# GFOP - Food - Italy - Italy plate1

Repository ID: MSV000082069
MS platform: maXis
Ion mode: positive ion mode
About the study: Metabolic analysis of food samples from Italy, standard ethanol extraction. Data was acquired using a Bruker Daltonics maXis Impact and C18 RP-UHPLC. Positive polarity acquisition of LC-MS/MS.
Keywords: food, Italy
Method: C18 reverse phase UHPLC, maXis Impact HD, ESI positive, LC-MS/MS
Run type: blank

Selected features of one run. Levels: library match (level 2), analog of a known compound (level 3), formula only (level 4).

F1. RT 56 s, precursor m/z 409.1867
dominant (>40%) at m/z 188.0691 [C11H10NO2+].
intermediate (10-40%) at m/z 205.0955 [C11H13N2O2+] / 189.0725 / 146.0585 [C9H8NO+].
minor (<10%) at m/z 206.1001 / 159.0897 [C10H11N2+] / 147.0604 / 144.0786 [C10H10N+] / 132.0786.
Identity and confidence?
Composition C22H25N4O4+; not identified further. Class: Indoles and derivatives.
Ranked candidates for C11H12N2O2 [2M+H]+: 0.30 Tryptophan, NC(Cc1c[nH]c2ccccc12)C(=O)O; 0.70 other

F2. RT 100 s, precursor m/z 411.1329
dominant (>40%) at m/z 411.1329 [C17H23N4O6S+ (precursor)] / 204.0415 / 124.0852 [C6H10N3+].
intermediate (10-40%) at m/z 288.0518 [C11H14NO6S+] / 256.0812 / 240.0841 / 186.0307 / 156.0102 [C6H6NO2S+] / 124.0377 [C6H6NO2+] / 122.0602 [C7H8NO+] / 108.0437 [C6H6NO+].
minor (<10%) at m/z 208.0960 / 153.0405 / 109.0450.
Annotation?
Likely formula C17H22N4O6S ([M+H]+, ion C17H23N4O6S+).
Ranked candidates for C17H22N4O6S [M+H]+: 0.16 Cc1cc(C)nc(NS(=O)(=O)c2ccc(NC3OCC(O)C(O)C3O)cc2)n1 (in silico); 0.04 Cc1cc(C)nc(NS(=O)(=O)c2ccc(NC3OC(CO)C(O)C3O)cc2)n1 (in silico); 0.80 other

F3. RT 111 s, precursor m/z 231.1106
dominant (>40%) at m/z 158.0947 [C11H12N+].
intermediate (10-40%) at m/z 168.0789 [C12H10N+] / 156.0779 [C11H10N+] / 144.0773 / 143.0719 / 130.0626 [C9H8N+ indolylmethyl (quinolinium)].
minor (<10%) at m/z 214.0853 [C13H12NO2+] / 169.0864 / 159.0975 / 157.0854 / 154.0632 [C11H8N+] / 146.0596 [C9H8NO+].
What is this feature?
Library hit: Tetrahydroharman-3-carboxylic acid; C13H14N2O2; [M+H]+; c12ccccc1[nH]c1c2CC(C(=O)O)NC1C.

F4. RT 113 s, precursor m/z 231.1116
dominant (>40%) at m/z 158.0947 [C11H12N+] / 143.0710.
intermediate (10-40%) at m/z 168.0793 [C12H10N+] / 157.0851 / 156.0781 [C11H10N+] / 154.0616 / 144.0763 / 130.0632 [C9H8N+ indolylmethyl (quinolinium)].
minor (<10%) at m/z 169.0856 / 167.0699 / 159.0973 / 155.0679 / 146.0574 [C9H8NO+] / 118.0610.
What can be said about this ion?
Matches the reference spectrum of Tetrahydroharman-3-carboxylic acid. Formula C13H14N2O2, ion [M+H]+, structure C1(C)NC(C(=O)O)Cc2c1[nH]c1ccccc21.

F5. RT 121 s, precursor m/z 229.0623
dominant (>40%) at m/z 212.0361 [C9H10NO3S+] / 158.0253 [C6H8NO2S+].
intermediate (10-40%) at m/z 213.0405 / 108.0434 [C6H6NO+].
minor (<10%) at m/z 229.0623 [C9H13N2O3S+ (precursor)] / 214.0291 / 186.0555 [C8H12NO2S+] / 158.0942 / 131.0181 / 125.0691 [C6H9N2O+] / 123.0783.
Which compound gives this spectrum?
Likely formula C9H12N2O3S ([M+H]+, ion C9H13N2O3S+).

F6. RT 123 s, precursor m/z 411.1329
dominant (>40%) at m/z 411.1323 [C17H23N4O6S+ (precursor)] / 204.0422 / 124.0856 [C6H10N3+] / 108.0434 [C6H6NO+].
intermediate (10-40%) at m/z 288.0522 [C11H14NO6S+] / 256.0810 / 240.0859 / 213.1194 / 186.0312 / 156.0093 [C6H6NO2S+] / 153.0399 [C5H5N4O2+] / 124.0381 [C6H6NO2+] / 122.0592 [C7H8NO+].
minor (<10%) at m/z 279.0896 [C12H15N4O2S+].
Annotation?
Likely formula C17H22N4O6S ([M+H]+, ion C17H23N4O6S+).
Ranked candidates for C17H22N4O6S [M+H]+: 0.16 Cc1cc(C)nc(NS(=O)(=O)c2ccc(NC3OCC(O)C(O)C3O)cc2)n1 (in silico); 0.04 Cc1cc(C)nc(NS(=O)(=O)c2ccc(NC3OC(CO)C(O)C3O)cc2)n1 (in silico); 0.80 other

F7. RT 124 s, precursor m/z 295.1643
dominant (>40%) at m/z 136.0737 [C8H10NO+].
intermediate (10-40%) at m/z 119.0467 [C8H7O+] / 91.0533 [C7H7+].
minor (<10%) at m/z 278.0793 / 137.0792 / 124.0868 / 124.0382 / 123.0788 [C8H11O+] / 118.0650 [C8H8N+].
What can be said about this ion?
[M+H]+ of C15H22N2O4: H-Tyr-Leu-OH, CC(C)CC(NC(=O)C(N)Cc1ccc(O)cc1)C(=O)O, or an isomer much like it. Class: Carboxylic acids and derivatives.
Ranked candidates for C15H22N2O4 [M+H]+: 0.40 H-Tyr-Leu-OH, CC(C)CC(NC(=O)C(N)Cc1ccc(O)cc1)C(=O)O; 0.09 H-Tyr-Ile-OH, CCC(C)C(NC(=O)C(N)Cc1ccc(O)cc1)C(=O)O; 0.51 other

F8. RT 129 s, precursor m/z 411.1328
dominant (>40%) at m/z 411.1329 [C17H23N4O6S+ (precursor)] / 204.0421 / 124.0855 [C6H10N3+] / 108.0431 [C6H6NO+].
intermediate (10-40%) at m/z 288.0522 [C11H14NO6S+] / 256.0808 / 240.0852 / 224.0900 [C11H14NO4+] / 186.0319 / 156.0098 [C6H6NO2S+] / 153.0404 / 133.0481 / 124.0378 [C6H6NO2+] / 122.0599 [C7H8NO+].
Identity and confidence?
Likely formula C17H22N4O6S ([M+H]+, ion C17H23N4O6S+).
Ranked candidates for C17H22N4O6S [M+H]+: 0.16 Cc1cc(C)nc(NS(=O)(=O)c2ccc(NC3OCC(O)C(O)C3O)cc2)n1 (in silico); 0.04 Cc1cc(C)nc(NS(=O)(=O)c2ccc(NC3OC(CO)C(O)C3O)cc2)n1 (in silico); 0.80 other

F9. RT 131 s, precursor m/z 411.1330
dominant (>40%) at m/z 411.1327 [C17H23N4O6S+ (precursor)] / 204.0422 / 124.0857 [C6H10N3+] / 108.0434 [C6H6NO+].
intermediate (10-40%) at m/z 288.0520 [C11H14NO6S+] / 256.0797 / 240.0852 / 186.0319 / 156.0101 [C6H6NO2S+] / 153.0405 / 133.0484 / 124.0381 [C6H6NO2+] / 122.0606.
minor (<10%) at m/z 224.0909.
Best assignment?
Likely formula C17H22N4O6S ([M+H]+, ion C17H23N4O6S+).
Ranked candidates for C17H22N4O6S [M+H]+: 0.16 Cc1cc(C)nc(NS(=O)(=O)c2ccc(NC3OCC(O)C(O)C3O)cc2)n1 (in silico); 0.04 Cc1cc(C)nc(NS(=O)(=O)c2ccc(NC3OC(CO)C(O)C3O)cc2)n1 (in silico); 0.80 other

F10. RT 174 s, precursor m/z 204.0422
dominant (>40%) at m/z 204.0417 [C6H10N3O3S+ (precursor)].
intermediate (10-40%) at m/z 186.0324 [C6H8N3O2S+] / 122.0698 [C6H8N3+] / 95.0590 [C5H7N2+] / 81.0439 [C4H5N2+].
minor (<10%) at m/z 125.0686 [C6H9N2O+] / 124.0862 [C6H10N3+] / 107.0582 [C6H7N2+] / 105.0433 [C6H5N2+] / 96.0605 / 68.0496 [C4H6N+].
Which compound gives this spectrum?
Composition C6H10N3O3S+; not identified further.

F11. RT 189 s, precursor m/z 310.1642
dominant (>40%) at m/z 251.0909 [C13H15O5+].
intermediate (10-40%) at m/z 207.0616 [C11H11O4+] / 175.0380 / 147.0437 [C9H7O2+ coumaroyl acylium].
minor (<10%) at m/z 252.0941 / 208.0707 / 176.0393.
What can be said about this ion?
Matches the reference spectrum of Sinapine. Formula C16H24NO5, ion [M]+, structure COc1cc(C=CC(=O)OCC[N+](C)(C)C)cc(OC)c1O. Class: Cinnamic acids and derivatives.

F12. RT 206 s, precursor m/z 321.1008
dominant (>40%) at m/z 321.1006 [C14H17N4O3S+ (precursor)] / 204.0423 [C6H10N3O3S+] / 134.0585 [C8H8NO+] / 124.0853 [C6H10N3+].
intermediate (10-40%) at m/z 255.1226 [C14H15N4O+] / 213.1118 [C12H13N4+] / 198.0202 [C8H8NO3S+] / 186.0318 [C6H8N3O2S+] / 123.0774 / 108.0432.
minor (<10%) at m/z 162.0645 [C8H8N3O+] / 156.0101 [C6H6NO2S+] / 135.0619 / 93.0327.
What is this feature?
Neutral formula C14H16N4O3S ([M+H]+); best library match N4-Acetylsulfamethazine, SMILES CC(=O)Nc1ccc(S(=O)(=O)Nc2nc(C)cc(C)n2)cc1.

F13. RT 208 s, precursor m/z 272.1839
dominant (>40%) at m/z 272.1837 [C14H26NO4+ (precursor)] / 85.0276 [C4H5O2+].
intermediate (10-40%) at m/z 213.1104 [C11H17O4+] / 144.0987 / 83.0850 [C6H11+].
minor (<10%) at m/z 214.1180 / 139.1119 [C9H15O+] / 132.0783 [C9H10N+] / 129.0879 / 111.0790 / 93.0661.
Which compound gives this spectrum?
Level 3: CAR 7:1 | C14H25NO4 | [M+H]+.

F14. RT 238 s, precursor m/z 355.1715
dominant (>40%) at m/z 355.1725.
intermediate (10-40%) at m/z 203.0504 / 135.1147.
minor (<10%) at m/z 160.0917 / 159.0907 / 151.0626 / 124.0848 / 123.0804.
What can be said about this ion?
Unassigned.

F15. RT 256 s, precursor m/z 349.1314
dominant (>40%) at m/z 204.0420 / 178.0850 [C10H12NO2+] / 124.0855 [C6H10N3+].
intermediate (10-40%) at m/z 349.1294 [C16H21N4O3S+ (precursor)] / 227.1282 / 226.0506 [C10H12NO3S+] / 186.0311 / 179.0879 / 173.1294 [C13H17+] / 120.0792 [C8H10N+] / 120.0424 [C7H6NO+] / 108.0426 [C6H6NO+] / 106.0631 [C7H8N+].
minor (<10%) at m/z 136.0396.
Identity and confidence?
Likely formula C16H20N4O3S ([M+H]+, ion C16H21N4O3S+). Class: Benzene and substituted derivatives.
Ranked candidates for C16H20N4O3S [M+H]+: 0.10 CC(=O)CCNc1ccc(S(=O)(=O)Nc2nc(C)cc(C)n2)cc1 (in silico); 0.90 other

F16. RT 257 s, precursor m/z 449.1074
dominant (>40%) at m/z 317.0649 [C16H13O7+] / 287.0526 [C15H11O6+].
intermediate (10-40%) at m/z 318.0670 / 288.0570.
minor (<10%) at m/z 447.2397 / 325.1436 / 319.0698 / 303.0473 / 302.0387 / 278.1136 / 277.1773 / 207.0814 / 204.0407 / 179.0841.
Best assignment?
Composition C21H21O11+; not identified further. Class: Flavonoids.

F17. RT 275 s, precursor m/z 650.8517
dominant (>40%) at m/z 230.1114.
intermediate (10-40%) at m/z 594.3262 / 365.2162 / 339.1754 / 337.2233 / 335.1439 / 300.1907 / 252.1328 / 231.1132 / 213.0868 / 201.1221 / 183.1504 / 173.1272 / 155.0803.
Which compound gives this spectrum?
Unassigned.

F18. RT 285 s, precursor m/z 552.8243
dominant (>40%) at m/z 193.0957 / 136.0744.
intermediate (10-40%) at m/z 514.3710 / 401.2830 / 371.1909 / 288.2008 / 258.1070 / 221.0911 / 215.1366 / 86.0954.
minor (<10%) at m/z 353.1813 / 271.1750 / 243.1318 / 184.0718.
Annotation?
Not annotated.

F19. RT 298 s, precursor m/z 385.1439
dominant (>40%) at m/z 214.0962 [C12H12N3O+] / 198.1012.
intermediate (10-40%) at m/z 204.0423 / 200.1165 [C12H14N3+] / 199.1055.
minor (<10%) at m/z 385.1437 [C18H21N6O2S+ (precursor)] / 319.1657 [C18H19N6+] / 262.0634 / 215.0991 / 201.1200 / 186.1017 / 186.0316 / 124.0857 [C6H10N3+].
Which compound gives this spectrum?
Likely formula C18H20N6O2S ([M+H]+, ion C18H21N6O2S+). Class: Benzene and substituted derivatives.
Ranked candidates for C18H20N6O2S [M+H]+: 0.23 Cc1cc(C)nc(Nc2ccc(S(=O)(=O)Nc3nc(C)cc(C)n3)cc2)n1 (in silico); 0.77 other

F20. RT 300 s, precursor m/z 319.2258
dominant (>40%) at m/z 221.1518 [C14H21O2+] / 175.1466 [C13H19+].
intermediate (10-40%) at m/z 255.2096 [C19H27+] / 199.1463 [C15H19+] / 176.1503 / 173.1298 [C13H17+] / 161.1304 [C12H17+] / 159.1161 [C12H15+] / 147.1149 [C11H15+] / 145.0997 [C11H13+] / 133.0987 [C10H13+] / 121.1000 [C9H13+] / 119.0838 [C9H11+] / 105.0689 [C8H9+].
What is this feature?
Level 3: related to the [M+H]+ ion of Cupressicacid, C=CC(C)(O)CCC1C(=C)CCC2C(C)(C(=O)O)CCCC12C, with -H2 (-2.0157 Da). Likely C20H30O3, observed as [M+H]+. The formula is firmer than the structure.

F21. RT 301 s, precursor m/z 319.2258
dominant (>40%) at m/z 221.1526 [C14H21O2+] / 175.1469 [C13H19+].
intermediate (10-40%) at m/z 176.1497 / 147.1155 [C11H15+] / 133.0989 [C10H13+] / 123.0771 / 119.0839 [C9H11+].
minor (<10%) at m/z 292.0821 / 277.0955 / 261.1014 / 233.1049 / 222.1558 / 105.0683 [C8H9+] / 96.0671.
Identity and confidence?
Composition C20H31O3+; not identified further.

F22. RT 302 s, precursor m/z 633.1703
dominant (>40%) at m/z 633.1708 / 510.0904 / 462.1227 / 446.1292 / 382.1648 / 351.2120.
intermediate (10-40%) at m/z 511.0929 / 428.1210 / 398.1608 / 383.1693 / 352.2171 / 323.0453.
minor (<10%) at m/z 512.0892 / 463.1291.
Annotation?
Unassigned.

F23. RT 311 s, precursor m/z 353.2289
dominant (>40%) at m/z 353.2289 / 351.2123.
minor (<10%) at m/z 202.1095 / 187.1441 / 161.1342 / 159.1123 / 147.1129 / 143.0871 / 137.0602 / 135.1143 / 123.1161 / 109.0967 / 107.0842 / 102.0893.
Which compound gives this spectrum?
No annotation.

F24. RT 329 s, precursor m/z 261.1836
dominant (>40%) at m/z 177.0891 [C11H13O2+] / 163.0744 [C10H11O2+] / 145.0627 [C10H9O+] / 137.0581 [C8H9O2+] / 131.0477 [C9H7O+] / 117.0683 [C9H9+] / 103.0530 [C8H7+].
intermediate (10-40%) at m/z 164.0767 / 159.0786 [C11H11O+] / 151.0724 [C9H11O2+] / 146.0662 / 132.0515 / 131.0838 [C10H11+] / 115.0527 [C9H7+].
Identity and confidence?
Composition C17H25O2+; not identified further. Class: Phenols.

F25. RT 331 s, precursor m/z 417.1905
dominant (>40%) at m/z 179.0683 [C10H11O3+] / 153.0527 [C8H9O3+] / 137.0580 [C8H9O2+].
intermediate (10-40%) at m/z 193.0856 [C11H13O3+] / 163.0725 [C10H11O2+] / 147.0430 [C9H7O2+].
minor (<10%) at m/z 415.2625 / 217.1262 / 185.0961 [C13H13O+] / 177.0889 [C11H13O2+] / 175.0757 [C11H11O2+] / 169.0500 / 138.0606 / 131.0499.
What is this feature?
Composition C23H29O7+; not identified further. Class: Diarylheptanoids.

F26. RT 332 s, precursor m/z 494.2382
dominant (>40%) at m/z 179.0685 [C10H11O3+] / 153.0534 [C8H9O3+] / 137.0581 [C8H9O2+].
intermediate (10-40%) at m/z 357.1688 / 217.1215 [C14H17O2+] / 193.0840 [C11H13O3+] / 163.0734 [C10H11O2+].
minor (<10%) at m/z 358.1709 / 233.1168 [C14H17O3+] / 180.0720 / 154.0564 / 147.0424 [C9H7O2+] / 138.0607 / 131.0474 [C9H7O+].
Identity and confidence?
Composition C25H36NO9+; not identified further. Class: Diarylheptanoids.

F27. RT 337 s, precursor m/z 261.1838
dominant (>40%) at m/z 177.0901 [C11H13O2+] / 163.0743 [C10H11O2+] / 145.0631 [C10H9O+] / 137.0582 [C8H9O2+] / 131.0477 [C9H7O+] / 103.0530 [C8H7+].
intermediate (10-40%) at m/z 159.0782 [C11H11O+] / 131.0844 [C10H11+] / 122.0337 / 117.0688 [C9H9+].
minor (<10%) at m/z 261.1830 [C17H25O2+ (precursor)] / 164.0777 / 151.0749 [C9H11O2+] / 146.0682.
What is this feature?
Composition C17H25O2+; not identified further. Class: Phenols.

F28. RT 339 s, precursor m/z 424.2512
dominant (>40%) at m/z 424.2498 [C23H38NO4S+ (precursor)] / 149.1313 [C11H17+] / 147.1158 [C11H15+] / 107.0855 [C8H11+].
intermediate (10-40%) at m/z 378.2449 [C22H36NO2S+] / 257.2249 / 175.1465 [C13H19+] / 161.1309 [C12H17+] / 135.1165 [C10H15+] / 133.0991 [C10H13+] / 121.0991 [C9H13+] / 119.0831 [C9H11+] / 109.1001 [C8H13+] / 93.0687 [C7H9+].
What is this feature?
Likely formula C23H37NO4S ([M+H]+, ion C23H38NO4S+).

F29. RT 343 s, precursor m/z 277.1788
dominant (>40%) at m/z 177.0896 [C11H13O2+] / 145.0633 [C10H9O+].
intermediate (10-40%) at m/z 162.0660 / 146.0670 / 137.0583 [C8H9O2+] / 117.0686 [C9H9+].
minor (<10%) at m/z 189.0895 [C12H13O2+] / 178.0928 / 175.0738 [C11H11O2+] / 163.0713 / 143.0476 [C10H7O+] / 138.0616 / 118.0717 / 115.0530 [C9H7+].
Identity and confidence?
6-Gingerol, C17H26O4, [M+H-H2O]+, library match (level 2). SMILES CCCCCC(O)CC(=O)CCc1ccc(O)c(OC)c1. Class: Benzenoids > Phenols.

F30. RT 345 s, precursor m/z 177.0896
dominant (>40%) at m/z 145.0632 [C10H9O+] / 117.0685 [C9H9+] / 115.0530 [C9H7+].
intermediate (10-40%) at m/z 137.0580 [C8H9O2+] / 118.0712 / 116.0585 / 91.0533 [C7H7+].
minor (<10%) at m/z 177.0893 [C11H13O2+ (precursor)] / 164.0453 / 162.0649 / 155.0605 / 147.0435 [C9H7O2+] / 146.0654 / 122.0346.
Identity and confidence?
Composition C11H13O2+; not identified further.
Ranked candidates for C11H12O2 [M+H]+: 0.11 4-buta-1,3-dienyl-2-methoxyphenol, C=CC=Cc1ccc(O)c(OC)c1; 0.89 other

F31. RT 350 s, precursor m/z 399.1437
dominant (>40%) at m/z 231.0639 [C13H11O4+] / 187.0740 [C12H11O2+] / 173.0583 [C11H9O2+] / 157.0633 [C11H9O+] / 129.0685 [C10H9+].
intermediate (10-40%) at m/z 213.0530 [C13H9O3+] / 188.0774 / 185.0582 [C12H9O2+] / 158.0666 / 130.0719.
minor (<10%) at m/z 232.0670 / 174.0615 / 172.0504 / 128.0607.
Best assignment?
[M+H]+, C22H22O7, COc1cc(C2c3cc4c(cc3CC3COC(=O)C32)OCO4)cc(OC)c1OC, Deoxypodophyllotoxin [level 2]

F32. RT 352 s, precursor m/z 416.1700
dominant (>40%) at m/z 231.0638 [C13H11O4+] / 187.0740 [C12H11O2+] / 173.0586 [C11H9O2+] / 157.0631 [C11H9O+] / 129.0671 [C10H9+].
intermediate (10-40%) at m/z 232.0678 / 213.0543 / 188.0769 / 185.0577 [C12H9O2+].
minor (<10%) at m/z 197.0791 / 174.0592 / 158.0671 / 147.0792 / 135.1139.
Annotation?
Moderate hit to Deoxypodophyllotoxin, COc1cc(C2c3cc4c(cc3CC3COC(=O)C32)OCO4)cc(OC)c1OC; C22H22O7 as [M+NH4]+. The formula is firmer than the structure.

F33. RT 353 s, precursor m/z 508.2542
dominant (>40%) at m/z 193.0846 [C11H13O3+] / 167.0688 [C9H11O3+] / 137.0584 [C8H9O2+].
intermediate (10-40%) at m/z 371.1849 / 217.1211 [C14H17O2+] / 207.1002 [C12H15O3+] / 194.0876 / 163.0739 [C10H11O2+].
minor (<10%) at m/z 372.1879 / 221.1146 [C13H17O3+] / 177.0893 [C11H13O2+] / 168.0718 / 161.0584 [C10H9O2+] / 131.0475 [C9H7O+].
Which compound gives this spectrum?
Composition C26H38NO9+; not identified further. Class: Diarylheptanoids.
